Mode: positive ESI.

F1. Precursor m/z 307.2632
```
- 79.0541/78 C6H7+
- 81.0700/595 C6H9+
- 93.0702/96 C7H9+
- 95.0854/556 C7H11+
- 109.1014/208 C8H13+
- 123.1165/62 C9H15+
- 137.1323/63 C10H17+
- 151.1478/112 C11H19+
- 275.2377/77 C19H31O+ loss of CH4O
- 307.2631/999 C20H35O2+ (precursor)
```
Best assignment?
Composition C20H35O2+; not identified further. Class: Fatty Acyls. Elutes at 15.6 min.

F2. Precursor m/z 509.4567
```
- 83.0853/146 C6H11+
- 95.0854/155 C7H11+
- 97.1009/164 C7H13+
- 121.1012/156 C9H13+
- 135.1167/153 C10H15+
- 149.1326/110 C11H17+
- 219.2111/281 C16H27+
- 237.2212/999 C16H29O+
- 238.2249/129
- 255.2318/558 C16H31O2+
```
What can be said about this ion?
Composition C32H61O4+; not identified further. Elutes at 15.6 min.

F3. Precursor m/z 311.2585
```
- 81.0698/305 C6H9+
- 93.0698/124 C7H9+
- 95.0860/343 C7H11+
- 109.1014/290 C8H13+
- 121.1014/92 C9H13+
- 123.1172/106 C9H15+
- 125.0972/96
- 252.2334/117
- 279.2325/999 C18H31O2+ loss of CH4O
- 280.2358/218
```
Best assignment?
Composition C19H35O3+; not identified further. Class: Fatty Acyls. Elutes at 15.8 min.

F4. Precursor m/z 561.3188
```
- 173.0934/41 C10H14NaO+
- 257.0794/61 C13H14NaO4+
- 272.1018/44 C14H17NaO4+•
- 561.3173/999 C33H46NaO6+ (precursor)
```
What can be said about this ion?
C33H46NaO6+; most likely C33H46O6 as [M+Na]+. No structure assigned. Elutes at 15.8 min.

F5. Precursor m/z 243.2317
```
- 71.0851/108 C5H11+
- 81.0708/101 C6H9+
- 83.0855/136 C6H11+
- 85.1009/125 C6H13+
- 89.0601/281
- 95.0859/104 C7H11+
- 97.1014/81 C7H13+
- 103.0754/326 C5H11O2+
- 117.0907/137 C6H13O2+
- 243.2322/999 C15H31O2+ (precursor)
```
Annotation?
Composition C15H31O2+; not identified further. Class: Fatty Acyls. Elutes at 16.0 min.

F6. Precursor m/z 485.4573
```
- 71.0854/102 C5H11+
- 85.1007/168 C6H13+
- 95.0854/172 C7H11+
- 109.1013/106 C8H13+
- 123.1164/98 C9H15+
- 225.2210/999 C15H29O+
- 226.2258/142
- 243.2325/822 C15H31O2+
- 244.2339/103
- 261.2420/164 C15H33O3+
```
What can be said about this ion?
Composition C30H61O4+; not identified further. Elutes at 16.1 min.

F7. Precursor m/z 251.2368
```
- 81.0697/213 C6H9+
- 83.0857/182 C6H11+
- 95.0859/241 C7H11+
- 97.1010/152 C7H13+
- 107.0846/125 C8H11+
- 109.1010/134 C8H13+
- 121.1009/242 C9H13+
- 135.1161/147 C10H15+
- 233.2267/330 C17H29+ loss of H2O
- 251.2366/999 C17H31O+ (precursor)
```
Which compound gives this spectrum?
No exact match. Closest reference: FA 14:1 ([M+H-H2O]+ 209.1900), shifted by +42.0470 (+C3H6). (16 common, 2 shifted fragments) Ion formula C17H31O+. Probably C3H6 more (longer chain); the site is not known. The scaffold is a hypothesis. Elutes at 16.3 min.

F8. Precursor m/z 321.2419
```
- 81.0697/66 C6H9+
- 93.0700/60 C7H9+
- 95.0862/49 C7H11+
- 107.0857/34 C8H11+
- 109.0645/419 C7H9O+
- 119.0849/34 C9H11+
- 165.1275/56 C11H17O+
- 265.1799/56 C16H25O3+ loss of C4H8
- 289.2161/86 C19H29O2+ loss of CH4O
- 321.2425/999 C20H33O3+ (precursor)
```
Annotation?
Composition C20H33O3+; not identified further. Elutes at 16.7 min.

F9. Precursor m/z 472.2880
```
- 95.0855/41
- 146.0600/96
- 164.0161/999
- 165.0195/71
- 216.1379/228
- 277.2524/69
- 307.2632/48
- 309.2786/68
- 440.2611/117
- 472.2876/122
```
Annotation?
Not annotated. Elutes at 16.8 min.

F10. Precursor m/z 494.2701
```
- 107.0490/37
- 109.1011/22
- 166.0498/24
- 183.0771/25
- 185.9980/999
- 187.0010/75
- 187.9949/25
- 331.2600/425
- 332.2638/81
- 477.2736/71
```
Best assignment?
Not annotated. Elutes at 16.9 min.

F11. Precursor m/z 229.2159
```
- 81.0705/37 C6H9+
- 83.0854/43 C6H11+
- 95.0856/65 C7H11+
- 103.0753/132 C5H11O2+
- 117.0907/76 C6H13O2+
- 229.2162/999 C14H29O2+ (precursor)
```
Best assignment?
C14H29O2+; most likely C14H28O2 as [M+H]+. No structure assigned. Elutes at 16.9 min.
Candidates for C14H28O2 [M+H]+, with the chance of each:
Methyl tridecanoate, CCCCCCCCCCCCC(=O)OC 0.43
Dodecyl acetate, CCCCCCCCCCCCOC(C)=O 0.09
something else 0.48

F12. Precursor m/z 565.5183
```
- 81.0701/134 C6H9+
- 95.0856/168 C7H11+
- 97.1010/151 C7H13+
- 109.1014/144 C8H13+
- 121.1010/122 C9H13+
- 135.1170/149 C10H15+
- 247.2423/176 C18H31+
- 265.2527/999 C18H33O+
- 266.2556/153
- 283.2630/709 C18H35O2+
```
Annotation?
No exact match. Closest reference: DG 36:2 ([M+H]+ 621.5453), shifted by -56.0262 (-C3H4O). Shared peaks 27, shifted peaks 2. Ion C36H69O4+, neutral C36H68O4. The scaffold is a hypothesis. Elutes at 17.1 min.

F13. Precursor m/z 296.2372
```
- 106.0647/54 C7H8N+
- 120.0807/60 C8H10N+
- 134.0962/622 C9H12N+
- 135.0997/43
- 148.1122/190 C10H14N+
- 162.1272/40 C11H16N+
- 210.1277/305 C15H16N+ loss of C6H14
- 211.1335/69
- 224.1438/32 C16H18N+ loss of C5H12
- 296.2366/999 C21H30N+ (precursor)
```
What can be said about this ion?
C21H30N+; most likely C21H29N as [M+H]+. No structure assigned. Elutes at 17.5 min.

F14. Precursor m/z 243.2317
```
- 69.0699/23 C5H9+
- 73.0646/20 C4H9O+
- 81.0696/19 C6H9+
- 83.0854/31 C6H11+
- 89.0597/20
- 95.0853/26 C7H11+
- 97.1009/19 C7H13+
- 103.0752/121 C5H11O2+
- 117.0910/66 C6H13O2+
- 243.2315/999 C15H31O2+ (precursor)
```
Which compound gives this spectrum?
Composition C15H31O2+; not identified further. Class: Fatty Acyls. Elutes at 17.7 min.

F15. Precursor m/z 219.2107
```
- 79.0542/223 C6H7+
- 81.0700/114 C6H9+
- 91.0543/109 C7H7+
- 93.0699/303 C7H9+
- 95.0852/122 C7H11+
- 107.0856/203 C8H11+
- 121.1011/253 C9H13+ loss of C7H14
- 135.1165/257 C10H15+ loss of C6H12
- 149.1321/180 C11H17+ loss of C5H10
- 219.2109/999 C16H27+ (precursor)
```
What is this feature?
Composition C16H27+; not identified further. Elutes at 17.9 min.

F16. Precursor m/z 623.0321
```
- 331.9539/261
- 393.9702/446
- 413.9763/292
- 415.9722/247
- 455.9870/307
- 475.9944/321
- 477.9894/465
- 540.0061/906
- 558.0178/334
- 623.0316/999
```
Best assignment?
Unassigned. Elutes at 18.0 min.

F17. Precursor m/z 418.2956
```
- 81.0700/101 C6H9+
- 95.0854/126 C7H11+
- 109.1009/144 C8H13+
- 120.0444/999 C7H6NO+
- 133.1012/82 C10H13+
- 138.0549/820 C7H8NO2+
- 139.0579/67
- 231.2102/222 C17H27+
- 249.2214/226 C17H29O+
- 281.2463/124 C18H33O2+
```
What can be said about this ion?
C25H40NO4+; most likely C25H39NO4 as [M+H]+. No structure assigned. Class: Benzene and substituted derivatives. Elutes at 18.1 min.

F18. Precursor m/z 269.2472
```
- 81.0700/336 C6H9+
- 83.0854/468 C6H11+
- 93.0700/400 C7H9+
- 95.0856/394 C7H11+
- 97.1012/394 C7H13+
- 107.0855/328 C8H11+
- 121.1012/378 C9H13+
- 135.1168/399 C10H15+
- 219.2102/999 C16H27+ loss of CH6O2
- 237.2210/810 C16H29O+ loss of CH4O
```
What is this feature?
Composition C17H33O2+; not identified further. Class: Fatty Acyls. Possibly formed in the source. Elutes at 18.1 min.

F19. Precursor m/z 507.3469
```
- 95.0855/82 C7H11+
- 107.0855/78 C8H11+
- 121.1012/75 C9H13+
- 149.1324/79 C11H17+
- 173.1323/89 C13H17+
- 175.1478/75 C13H19+
- 177.1640/99 C13H21+
- 197.0806/999 C10H13O4+
- 198.0851/111
- 507.3459/350 C33H47O4+ (precursor)
```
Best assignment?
Level 4: C33H47O4+. Elutes at 18.3 min.

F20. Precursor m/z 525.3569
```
- 81.0696/78 C6H9+
- 95.0854/81 C7H11+
- 107.0854/68 C8H11+
- 109.1009/71 C8H13+
- 121.1011/125 C9H13+
- 197.0806/999 C10H13O4+
- 198.0845/90
- 237.1123/83 C13H17O4+
- 257.2466/72 C16H33O2+
- 525.3580/113 C33H49O5+ (precursor)
```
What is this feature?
Best ion formula, uncertain: C33H49O5+. This ion alone may not settle the call. Elutes at 18.3 min.

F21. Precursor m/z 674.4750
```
- 252.2333/43 C16H30NO+
- 266.2480/678 C17H32NO+
- 267.2513/105
- 280.2635/999 C18H34NO+
- 281.2664/162
- 282.2702/21
- 283.2264/25
- 294.2791/42 C19H36NO+
- 297.2420/61 C18H33O3+
- 311.2583/63 C19H35O3+
```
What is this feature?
Composition C36H69NO8P+; not identified further. Class: Glycerophospholipids. Elutes at 18.5 min.

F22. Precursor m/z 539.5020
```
- 95.0853/72 C7H11+
- 97.1006/77 C7H13+
- 111.1167/61 C8H15+
- 135.1171/90 C10H15+
- 233.2271/182 C17H29+
- 251.2370/247 C17H31O+
- 257.2477/999 C16H33O2+
- 258.2508/183
- 283.2638/357 C18H35O2+
- 537.6185/89
```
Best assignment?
Composition C34H67O4+; not identified further. Class: Fatty Acyls. Elutes at 18.6 min.

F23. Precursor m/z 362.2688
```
- 148.0753/25 C9H10NO+
- 162.0916/122 C10H12NO+
- 163.0983/44 C10H13NO+•
- 205.1467/51 C13H19NO+•
- 206.1526/17
- 246.1826/20
- 360.2540/63
- 362.2689/999 C22H36NO3+ (precursor)
```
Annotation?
Composition C22H36NO3+; not identified further. Elutes at 18.6 min.

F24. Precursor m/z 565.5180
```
- 83.0857/113 C6H11+
- 95.0855/116 C7H11+
- 97.1011/145 C7H13+
- 121.1011/142 C9H13+
- 135.1168/187 C10H15+
- 149.1324/126 C11H17+
- 233.2266/433 C17H29+
- 251.2368/644 C17H31O+
- 283.2629/999 C18H35O2+
- 284.2664/159
```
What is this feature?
Composition C36H69O4+; not identified further. Class: Fatty Acyls. Elutes at 18.6 min.

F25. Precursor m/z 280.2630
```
- 83.0854/496 C6H11+
- 93.0700/370 C7H9+
- 95.0855/437 C7H11+
- 97.1012/426 C7H13+
- 107.0854/319 C8H11+
- 121.1007/420 C9H13+
- 135.1166/420 C10H15+
- 149.1326/343 C11H17+
- 233.2265/999 C17H29+ loss of CH5NO
- 251.2369/996 C17H31O+ loss of CH3N
```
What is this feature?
Composition C18H34NO+; not identified further. Possibly formed in the source. Elutes at 18.7 min.

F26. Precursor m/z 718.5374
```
- 83.0854/158 C6H11+
- 95.0859/238 C7H11+
- 97.1010/143 C7H13+
- 109.1007/131 C8H13+
- 115.0869/279
- 312.2906/132 C19H38NO2+
- 577.5184/999 C37H69O4+
- 578.5212/293
- 716.5573/147
- 718.5377/416 C39H77NO8P+ (precursor)
```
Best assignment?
[M+H]+ of PE 34:1, C39H76NO8P (rule-based lipid annotation). Elutes at 18.7 min.

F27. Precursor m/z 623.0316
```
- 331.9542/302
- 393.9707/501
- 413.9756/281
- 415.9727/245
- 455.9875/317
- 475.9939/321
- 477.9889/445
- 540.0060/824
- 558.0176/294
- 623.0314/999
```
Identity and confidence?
Unknown. Elutes at 19.0 min.

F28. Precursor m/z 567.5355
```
- 95.0858/68 C7H11+
- 97.1011/79 C7H13+
- 121.1012/69 C9H13+
- 135.1166/73 C10H15+
- 247.2415/123 C18H31+
- 265.2525/214 C18H33O+
- 271.2631/999 C17H35O2+
- 272.2673/138
- 297.2790/372 C19H37O2+
- 298.2822/68
```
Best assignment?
Composition C36H71O4+; not identified further. Class: Fatty Acyls. Elutes at 19.2 min.

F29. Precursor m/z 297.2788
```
- 81.0699/528 C6H9+
- 83.0855/655 C6H11+
- 93.0699/475 C7H9+
- 95.0856/687 C7H11+
- 97.1011/516 C7H13+
- 107.0854/425 C8H11+
- 121.1011/582 C9H13+
- 135.1169/498 C10H15+
- 247.2419/999 C18H31+ loss of CH6O2
- 265.2524/972 C18H33O+ loss of CH4O
```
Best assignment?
Composition C19H37O2+; not identified further. Class: Fatty Acyls. Elutes at 19.3 min.

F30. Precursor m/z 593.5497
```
- 83.0854/110 C6H11+
- 95.0854/125 C7H11+
- 97.1013/118 C7H13+
- 121.1014/135 C9H13+
- 135.1170/158 C10H15+
- 149.1322/127 C11H17+
- 247.2422/341 C18H31+
- 265.2527/500 C18H33O+
- 297.2791/999 C19H37O2+
- 298.2825/173
```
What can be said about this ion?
Composition C38H73O4+; not identified further. Class: Fatty Acyls. Elutes at 19.3 min.

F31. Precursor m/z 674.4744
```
- 81.0697/246 C6H9+
- 83.0854/245 C6H11+
- 95.0853/245 C7H11+
- 109.1011/210 C8H13+
- 121.1013/329 C9H13+
- 135.1168/287 C10H15+
- 268.2637/218 C17H34NO+
- 533.4553/999 C34H61O4+
- 534.4594/338
- 674.4739/384 C36H69NO8P+ (precursor)
```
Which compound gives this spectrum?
[M+H]+ of PE 31:2, C36H68NO8P (rule-based lipid annotation). Elutes at 19.8 min.

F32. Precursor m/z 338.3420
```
- 69.0702/104 C5H9+
- 81.0698/89 C6H9+
- 83.0855/231 C6H11+
- 88.0758/183
- 95.0855/151 C7H11+
- 97.1011/183 C7H13+
- 102.0911/141
- 121.1011/97 C9H13+
- 321.3152/146 C22H41O+ loss of NH3
- 338.3417/999 C22H44NO+ (precursor)
```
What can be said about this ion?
Tentative: FA 22:1 amide (C22H43NO, [M+H]+). Belongs to fatty acid amide. Elutes at 20.3 min.

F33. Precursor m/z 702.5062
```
- 81.0700/246 C6H9+
- 83.0855/270 C6H11+
- 95.0857/338 C7H11+
- 97.1011/246 C7H13+
- 109.1014/193 C8H13+
- 121.1013/266 C9H13+
- 135.1168/253 C10H15+
- 561.4867/999 C36H65O4+
- 562.4900/361
- 702.5043/465 C38H73NO8P+ (precursor)
```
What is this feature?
phosphatidylethanolamine; PE 33:2; C38H72NO8P; [M+H]+. Elutes at 23.7 min.

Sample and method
Organism or sample type: Pseudoalteromonas
Acquired on: impact II
Material: bacterial culture from coral isolate
Extract: dried (lyophilized) material
